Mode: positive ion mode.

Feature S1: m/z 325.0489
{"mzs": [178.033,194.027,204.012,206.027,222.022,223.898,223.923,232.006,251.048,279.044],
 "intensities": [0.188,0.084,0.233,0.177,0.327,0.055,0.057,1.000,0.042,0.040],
 "ion": ["C9H8NOS+","","C10H6NO2S+","C10H8NO2S+","C10H8NO3S+","","","C11H6NO3S+ (loss of C2H7NO3)","",""]}
Assignment: Ion C13H13N2O6S+, likely [M+H]+ of C13H12N2O6S; structure open. Likely class: Carboxylic acids and derivatives. RT = 2.6 min

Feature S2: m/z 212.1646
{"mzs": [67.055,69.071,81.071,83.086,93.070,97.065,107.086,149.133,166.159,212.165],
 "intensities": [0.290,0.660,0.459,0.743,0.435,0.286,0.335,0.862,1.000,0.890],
 "ion": ["C5H7+","C5H9+","C6H9+","C6H11+","C7H9+","C6H9O+","C8H11+","C11H17+ (loss of CH5NO2)","C11H20N+ (loss of CH2O2)","C12H22NO2+ precursor"]}
Assignment: The ion is C12H22NO2+. RT = 3.6 min.
Chance of each structure: azacyclotridecane-2,13-dione, O=C1CCCCCCCCCCC(=O)N1 as [M+H]+ (0.16); 12-amino-12-oxododecanoic acid, NC(=O)CCCCCCCCCCC(=O)O as [M+H-H2O]+ (in silico) (0.09); not listed (0.75)

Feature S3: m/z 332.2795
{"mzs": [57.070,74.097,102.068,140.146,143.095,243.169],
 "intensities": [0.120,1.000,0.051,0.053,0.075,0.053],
 "ion": ["C4H9+","C4H12N+","","","",""]}
Assignment: The ion is C18H38NO4+. RT = 3.7 min

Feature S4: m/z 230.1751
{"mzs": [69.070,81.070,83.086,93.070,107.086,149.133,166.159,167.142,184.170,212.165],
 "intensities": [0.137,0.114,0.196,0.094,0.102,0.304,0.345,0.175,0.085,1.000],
 "ion": ["C5H9+","C6H9+","C6H11+","C7H9+","C8H11+","C11H17+ (loss of CH7NO3)","C11H20N+ (loss of CH2O2 + H2O)","","C11H22NO+ (loss of CH2O2)","C12H22NO2+ (loss of H2O)"]}
Assignment: Ion C12H24NO3+, likely [M+H]+ of C12H23NO3; structure open. RT = 3.6 min.
Chance of each structure for C12H23NO3 [M+H]+: 12-amino-12-oxododecanoic acid, NC(=O)CCCCCCCCCCC(=O)O (in silico) (0.21); not listed (0.79)

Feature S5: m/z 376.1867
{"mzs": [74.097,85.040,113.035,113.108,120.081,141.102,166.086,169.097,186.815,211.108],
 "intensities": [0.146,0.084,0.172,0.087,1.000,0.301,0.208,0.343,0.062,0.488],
 "ion": ["C4H12N+","C3H5N2O+","C4H5N2O2+","C6H13N2+","C8H10N+","C7H13N2O+","C9H12NO2+","C8H13N2O2+","","C10H15N2O3+"]}
Assignment: Ion C19H26N3O5+, likely [M+H]+ of C19H25N3O5; structure open. RT = 3.1 min.
Chance of each structure for C19H25N3O5 [M+H]+: CC(C)CC1NC(=O)C(CC(=O)NC(Cc2ccccc2)C(=O)O)NC1=O (in silico) (0.22); not listed (0.78)

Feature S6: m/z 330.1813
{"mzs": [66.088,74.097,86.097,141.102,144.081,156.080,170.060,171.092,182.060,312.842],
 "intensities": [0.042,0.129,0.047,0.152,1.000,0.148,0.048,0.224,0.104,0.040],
 "ion": ["","C4H12N+","C5H12N+","C7H13N2O+","C10H10N+","C11H10N+","C11H8NO+","C11H11N2+","C12H8NO+",""]}
Assignment: Ion C18H24N3O3+, likely [M+H]+ of C18H23N3O3; structure open. RT = 2.4 min.
Chance of each structure for C18H23N3O3 [M+H]+: CC(C)CC(NC(=O)C1Cc2c([nH]c3ccccc23)CN1)C(=O)O (in silico) (0.10); CCC(C)C(NC(=O)C1Cc2c([nH]c3ccccc23)CN1)C(=O)O (in silico) (0.03); not listed (0.87)

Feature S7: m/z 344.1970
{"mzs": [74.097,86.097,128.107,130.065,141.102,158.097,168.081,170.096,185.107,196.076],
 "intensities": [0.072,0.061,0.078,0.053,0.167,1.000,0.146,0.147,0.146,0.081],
 "ion": ["C4H12N+","C5H12N+","C7H14NO+","C9H8N+","C7H13N2O+","C11H12N+","C12H10N+","C12H12N+","C12H13N2+","C13H10NO+"]}
Assignment: Ion C19H26N3O3+, likely [M+H]+ of C19H25N3O3; structure open. RT = 2.5 min

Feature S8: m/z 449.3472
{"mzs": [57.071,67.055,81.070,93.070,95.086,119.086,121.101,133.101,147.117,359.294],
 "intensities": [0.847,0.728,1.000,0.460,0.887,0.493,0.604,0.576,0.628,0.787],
 "ion": ["C4H9+","C5H7+","C6H9+","C7H9+","C7H11+","C9H11+","C9H13+","C10H13+","C11H15+","C24H39O2+ (loss of H10O5)"]}
Assignment: The ion is C24H49O7+. This ion alone may not settle the call. RT = 4.2 min

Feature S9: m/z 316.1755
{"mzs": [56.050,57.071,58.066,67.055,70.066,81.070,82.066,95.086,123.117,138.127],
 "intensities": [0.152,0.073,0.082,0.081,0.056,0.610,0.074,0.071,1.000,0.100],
 "ion": ["C3H6N+","C4H9+","C3H8N+","C5H7+","C4H8N+","C6H9+","C5H8N+","C7H11+","C9H15+","C9H16N+"]}
Assignment: The ion is C15H26NO6+. RT = 4.1 min

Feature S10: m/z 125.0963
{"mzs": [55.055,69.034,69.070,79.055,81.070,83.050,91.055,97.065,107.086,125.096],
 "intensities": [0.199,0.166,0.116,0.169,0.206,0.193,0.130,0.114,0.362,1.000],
 "ion": ["C4H7+ (loss of C4H6O)","C4H5O+ (loss of C4H8)","C5H9+ (loss of C3H4O)","C6H7+ (loss of C2H6O)","C6H9+ (loss of C2H4O)","C5H7O+ (loss of C3H6)","C7H7+ (loss of CH6O)","C6H9O+ (loss of C2H4)","C8H11+ (loss of H2O)","C8H13O+ precursor"]}
Assignment: The ion is C8H13O+. RT = 3.9 min

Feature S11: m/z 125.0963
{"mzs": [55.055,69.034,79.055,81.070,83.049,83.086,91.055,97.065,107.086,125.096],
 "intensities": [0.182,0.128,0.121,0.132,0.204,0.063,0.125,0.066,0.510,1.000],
 "ion": ["C4H7+ (loss of C4H6O)","C4H5O+ (loss of C4H8)","C6H7+ (loss of C2H6O)","C6H9+ (loss of C2H4O)","C5H7O+ (loss of C3H6)","C6H11+ (loss of C2H2O)","C7H7+ (loss of CH6O)","C6H9O+ (loss of C2H4)","C8H11+ (loss of H2O)","C8H13O+ precursor"]}
Assignment: The ion is C8H13O+. RT = 3.5 min

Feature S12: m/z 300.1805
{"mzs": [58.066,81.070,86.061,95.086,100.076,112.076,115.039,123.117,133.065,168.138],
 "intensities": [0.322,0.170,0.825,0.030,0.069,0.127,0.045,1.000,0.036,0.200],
 "ion": ["C3H8N+","C6H9+","C4H8NO+","","C5H10NO+","C6H10NO+","C5H7O3+","C9H15+","","C10H18NO+"]}
Assignment: The ion is C15H26NO5+. RT = 3.8 min

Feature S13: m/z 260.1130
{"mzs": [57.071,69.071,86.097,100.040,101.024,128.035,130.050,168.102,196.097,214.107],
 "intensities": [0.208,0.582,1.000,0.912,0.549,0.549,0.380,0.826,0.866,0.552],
 "ion": ["C4H9+","C5H9+","C5H12N+","C4H6NO2+","C4H5O3+","C5H6NO3+","C5H8NO3+","C9H14NO2+ (loss of C2H4O4)","C10H14NO3+ (loss of CH2O2 + H2O)","C10H16NO4+ (loss of CH2O2)"]}
Assignment: Ion C11H18NO6+, likely [M+H]+ of C11H17NO6; structure open. Likely class: Carboxylic acids and derivatives. RT = 2.4 min.
Chance of each structure for C11H17NO6 [M+H]+: CCC(C)C(NC(=O)C(=O)CCC(=O)O)C(=O)O (in silico) (0.19); not listed (0.81)

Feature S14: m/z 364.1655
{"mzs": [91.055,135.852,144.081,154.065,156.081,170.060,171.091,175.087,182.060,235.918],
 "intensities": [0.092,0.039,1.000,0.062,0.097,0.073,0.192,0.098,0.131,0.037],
 "ion": ["C7H7+","","C10H10N+","C11H8N+","C11H10N+","C11H8NO+","C11H11N2+","C10H11N2O+","C12H8NO+",""]}
Assignment: Ion C21H22N3O3+, likely [M+H]+ of C21H21N3O3; structure open. Likely class: Carboxylic acids and derivatives. RT = 2.7 min.
Chance of each structure for C21H21N3O3 [M+H]+: O=C(O)C(Cc1ccccc1)NC(=O)C1Cc2c([nH]c3ccccc23)CN1 (in silico) (0.15); O=C(O)C(Cc1ccccc1)NC(=O)N1CCc2c([nH]c3ccccc23)C1 (0.04); not listed (0.81)

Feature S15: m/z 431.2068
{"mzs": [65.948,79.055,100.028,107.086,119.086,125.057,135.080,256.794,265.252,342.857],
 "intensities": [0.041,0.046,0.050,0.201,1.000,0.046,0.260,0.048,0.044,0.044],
 "ion": ["","C6H7+","","C8H11+","C9H11+","","C9H11O+","","",""]}
Assignment: The ion is C24H31O7+. RT = 4.0 min

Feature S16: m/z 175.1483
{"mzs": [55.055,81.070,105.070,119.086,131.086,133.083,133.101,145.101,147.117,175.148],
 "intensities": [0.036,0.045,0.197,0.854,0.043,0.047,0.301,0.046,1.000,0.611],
 "ion": ["","C6H9+ (loss of C7H10)","C8H9+ (loss of C5H10)","C9H11+ (loss of C4H8)","C10H11+ (loss of C3H8)","","C10H13+ (loss of C3H6)","C11H13+ (loss of C2H6)","C11H15+ (loss of C2H4)","C13H19+ precursor"]}
Assignment: The ion is C13H19+. RT = 3.4 min

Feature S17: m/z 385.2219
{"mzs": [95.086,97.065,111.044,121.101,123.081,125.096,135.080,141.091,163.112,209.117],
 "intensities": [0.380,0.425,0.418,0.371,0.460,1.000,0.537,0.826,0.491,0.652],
 "ion": ["C7H11+","C6H9O+","C6H7O2+","C9H13+","C8H11O+","C8H13O+","C9H11O+","C8H13O2+","C11H15O+","C12H17O3+"]}
Assignment: Ion C20H33O7+, likely [M+H]+ of C20H32O7; structure open. RT = 3.9 min.
Chance of each structure for C20H32O7 [M+H]+: CCCCC(O)C=CC(=O)OC1C(C)OC2(CO)CC(C)C(=O)OC2C1C (0.11); Botcinin E, CCCCC(O)C=CC(=O)OC1C(C)OC2(C)C(O)C(C)C(=O)OC2C1C (0.07); not listed (0.82)

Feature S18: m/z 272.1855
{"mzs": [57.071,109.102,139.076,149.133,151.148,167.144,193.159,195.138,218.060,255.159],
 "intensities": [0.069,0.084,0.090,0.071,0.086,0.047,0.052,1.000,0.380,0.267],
 "ion": ["C4H9+","C8H13+","C8H11O2+","C11H17+","C11H19+","C11H19O+","C13H21O+ (loss of CH5NO3)","C12H19O2+ (loss of C2H7NO2)","","C14H23O4+ (loss of NH3)"]}
Assignment: Ion C14H26NO4+, likely [M+NH4]+ of C14H22O4; structure open. RT = 4.4 min.
Chance of each structure for C14H22O4 [M+NH4]+: CCC1(C(C)C)OC(=O)C(=C(C)OC(C)=O)C1C (0.16); CC(C)(C)CC(C)(C)C1=CC(=O)OC1CC(=O)O (0.06); CCC1(CC)OC(=O)C(=C(C)OC(C)=O)C1(C)C (0.05); not listed (0.73)

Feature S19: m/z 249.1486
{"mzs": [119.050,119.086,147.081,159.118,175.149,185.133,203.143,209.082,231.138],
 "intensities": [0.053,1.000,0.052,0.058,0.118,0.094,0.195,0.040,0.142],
 "ion": ["C8H7O+","C9H11+","C10H11O+","C12H15+ (loss of C3H6O3)","C13H19+ (loss of C2H2O3)","C14H17+ (loss of CH2O2 + H2O)","","","C15H19O2+ (loss of H2O)"]}
Assignment: Ion C15H21O3+, likely [M+H]+ of C15H20O3; structure open. RT = 3.6 min

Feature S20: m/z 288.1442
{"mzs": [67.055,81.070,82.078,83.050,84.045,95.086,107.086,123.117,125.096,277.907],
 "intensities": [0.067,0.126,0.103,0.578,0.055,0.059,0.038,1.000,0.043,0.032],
 "ion": ["C5H7+","C6H9+","","C5H7O+","C4H6NO+","C7H11+","","C9H15+","C8H13O+",""]}
Assignment: Ion formula probably C13H22NO6+. RT = 4.4 min

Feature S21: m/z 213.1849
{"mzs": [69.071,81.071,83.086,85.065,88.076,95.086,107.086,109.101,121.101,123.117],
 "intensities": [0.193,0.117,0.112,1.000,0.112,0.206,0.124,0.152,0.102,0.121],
 "ion": ["C5H9+","C6H9+","C6H11+","C5H9O+","","C7H11+","C8H11+","C8H13+","","C9H15+ (loss of C4H10O2)"]}
Assignment: The ion is C13H25O2+. RT = 4.3 min

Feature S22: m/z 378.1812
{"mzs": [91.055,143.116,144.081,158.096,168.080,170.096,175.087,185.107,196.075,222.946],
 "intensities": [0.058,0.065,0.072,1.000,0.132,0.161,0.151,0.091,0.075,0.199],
 "ion": ["C7H7+","","C10H10N+","C11H12N+","","C12H12N+","C10H11N2O+","C12H13N2+","",""]}
Assignment: Ion C22H24N3O3+, likely [M+H]+ of C22H23N3O3; structure open. RT = 2.9 min.
Chance of each structure for C22H23N3O3 [M+H]+: CC1NC(C(=O)NC(Cc2ccccc2)C(=O)O)Cc2c1[nH]c1ccccc21 (in silico) (0.18); not listed (0.82)

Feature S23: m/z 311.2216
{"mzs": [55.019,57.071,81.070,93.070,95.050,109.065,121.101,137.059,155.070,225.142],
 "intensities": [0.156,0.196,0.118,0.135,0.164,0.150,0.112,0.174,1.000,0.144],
 "ion": ["C3H3O+","C4H9+","C6H9+","C7H9+","C6H7O+","C7H9O+","C9H13+","C8H9O2+","C8H11O3+",""]}
Assignment: The ion is C18H31O4+. RT = 3.9 min

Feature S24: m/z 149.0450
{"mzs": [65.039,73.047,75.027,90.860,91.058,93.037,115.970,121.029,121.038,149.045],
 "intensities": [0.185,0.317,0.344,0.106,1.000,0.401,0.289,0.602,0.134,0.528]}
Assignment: Unassigned. RT = 2.9 min

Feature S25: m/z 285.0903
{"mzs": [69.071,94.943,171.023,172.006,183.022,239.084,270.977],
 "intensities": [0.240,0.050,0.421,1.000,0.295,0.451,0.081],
 "ion": ["C5H9+","","C6H7N2O2S+","C6H6NO3S+","C7H7N2O2S+","",""]}
Assignment: Ion C12H17N2O4S+, likely [M+H]+ of C12H16N2O4S; structure open. RT = 3.8 min

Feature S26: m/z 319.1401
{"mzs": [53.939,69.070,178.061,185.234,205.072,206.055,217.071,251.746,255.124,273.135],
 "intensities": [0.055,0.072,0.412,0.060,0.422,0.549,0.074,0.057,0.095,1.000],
 "ion": ["","C5H9+","C8H8N3O2+","","C9H9N4O2+","","","","C14H15N4O+ (loss of CH2O2 + H2O)","C14H17N4O2+ (loss of CH2O2)"]}
Assignment: Ion C15H19N4O4+, likely [M+H]+ of C15H18N4O4; structure open. Likely class: Carboxylic acids and derivatives. RT = 3.4 min.
Chance of each structure for C15H18N4O4 [M+H]+: CCC(C)C(NC(=O)c1ccc2nc(C)[nH]c(=O)c2n1)C(=O)O (in silico) (0.15); not listed (0.85)

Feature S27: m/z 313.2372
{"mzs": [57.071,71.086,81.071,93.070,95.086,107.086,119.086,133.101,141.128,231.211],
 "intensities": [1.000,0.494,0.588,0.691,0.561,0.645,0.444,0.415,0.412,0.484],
 "ion": ["C4H9+","C5H11+","C6H9+","C7H9+","C7H11+","C8H11+","C9H11+","C10H13+","C9H17O+","C17H27+ (loss of CH6O4)"]}
Assignment: The ion is C18H33O4+. RT = 3.7 min

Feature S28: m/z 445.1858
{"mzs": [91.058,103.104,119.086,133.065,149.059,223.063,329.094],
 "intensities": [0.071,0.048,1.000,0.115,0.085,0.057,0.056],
 "ion": ["","","C9H11+","C9H9O+","","",""]}
Assignment: The ion is C24H29O8+. RT = 4.2 min

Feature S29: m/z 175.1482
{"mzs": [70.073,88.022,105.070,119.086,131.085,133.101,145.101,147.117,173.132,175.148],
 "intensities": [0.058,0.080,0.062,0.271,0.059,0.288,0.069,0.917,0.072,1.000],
 "ion": ["","","C8H9+ (loss of C5H10)","C9H11+ (loss of C4H8)","C10H11+ (loss of C3H8)","C10H13+ (loss of C3H6)","C11H13+ (loss of C2H6)","C11H15+ (loss of C2H4)","","C13H19+ precursor"]}
Assignment: The ion is C13H19+. RT = 3.0 min

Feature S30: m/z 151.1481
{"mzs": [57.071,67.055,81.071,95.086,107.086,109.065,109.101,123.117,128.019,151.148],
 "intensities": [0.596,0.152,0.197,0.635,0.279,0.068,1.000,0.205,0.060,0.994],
 "ion": ["C4H9+ (loss of C7H10)","C5H7+ (loss of C6H12)","C6H9+ (loss of C5H10)","C7H11+ (loss of C4H8)","C8H11+ (loss of C3H8)","","C8H13+ (loss of C3H6)","C9H15+ (loss of C2H4)","","C11H19+ precursor"]}
Assignment: The ion is C11H19+. RT = 4.4 min

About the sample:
Organisms in the study include: Botrytis cinerea, Bacillus subtilis
MS platform: Q Exactive HF
Study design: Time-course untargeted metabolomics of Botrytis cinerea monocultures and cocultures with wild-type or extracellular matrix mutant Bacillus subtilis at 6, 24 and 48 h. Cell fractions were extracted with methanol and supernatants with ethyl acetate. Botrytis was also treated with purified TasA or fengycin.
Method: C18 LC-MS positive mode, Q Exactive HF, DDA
Project: Botrytis-Bacillus - Interaction
Keywords: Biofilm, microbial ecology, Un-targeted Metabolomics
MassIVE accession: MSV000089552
